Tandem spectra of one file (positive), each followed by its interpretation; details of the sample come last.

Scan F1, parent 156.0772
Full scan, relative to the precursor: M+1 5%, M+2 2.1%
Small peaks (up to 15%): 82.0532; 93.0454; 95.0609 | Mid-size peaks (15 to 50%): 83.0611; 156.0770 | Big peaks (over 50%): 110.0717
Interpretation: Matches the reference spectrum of histidine. Formula C6H9N3O2, ion [M+H]+, structure NC(Cc1cnc[nH]1)C(=O)O. Isomers are not excluded. RT 12.2 min.
Fragment ions: 83.0611 C4H7N2+ (*Cc1cnc[nH]1) | 93.0454 C5H5N2+ | 95.0609 C5H7N2+ | 110.0717 C5H8N3+ histidine immonium | 156.0770 precursor

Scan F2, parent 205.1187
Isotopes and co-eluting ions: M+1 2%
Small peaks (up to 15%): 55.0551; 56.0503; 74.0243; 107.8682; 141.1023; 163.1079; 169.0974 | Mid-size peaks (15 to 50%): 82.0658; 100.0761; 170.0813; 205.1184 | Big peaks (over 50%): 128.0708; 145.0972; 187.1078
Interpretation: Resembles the [M+H]+ spectrum of 2,6-diaminopimelic acid (NC(CCCC(N)C(=O)O)C(=O)O, m/z 191.1026); the precursor differs by +CH2. That gives C8H16N2O4 ([M+H]+). The formula is firmer than the structure. RT 12.3 min.
Fragment ions: 55.0551 C4H7+ | 56.0503 C3H6N+ | 82.0658 C5H8N+ | 100.0761 C5H10NO+ | 128.0708 C6H10NO2+ | 145.0972 C6H13N2O2+ | 170.0813 C8H12NO3+ | 187.1078 C8H15N2O3+ | 205.1184 precursor

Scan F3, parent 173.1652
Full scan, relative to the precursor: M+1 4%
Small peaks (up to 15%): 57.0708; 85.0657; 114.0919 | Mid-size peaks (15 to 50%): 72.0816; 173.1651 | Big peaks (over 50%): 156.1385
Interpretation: Ion C9H21N2O+, likely [M+H]+ of C9H20N2O; structure open. Likely class: Carboximidic acids and derivatives. RT 12.2 min.
Fragment ions: 57.0708 C4H9+ | 72.0816 C4H10N+ | 85.0657 C5H9O+ | 114.0919 C6H12NO+ | 156.1385 C9H18NO+ | 173.1651 precursor

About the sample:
Organism: Homo sapiens
Mass spectrometer: Thermo Q Exactive HF hybrid Orbitrap
Sample metadata: clinical group: not peanut allergic (tolerant); material: feces; chromatography: HILIC; SeQuant ZIC-pHILIC (150 x 2.1 mm,5um); allergic infant: Tolerant 8 yrs
Study: Stool global metabolite levels in peanut allergy (Part 2)
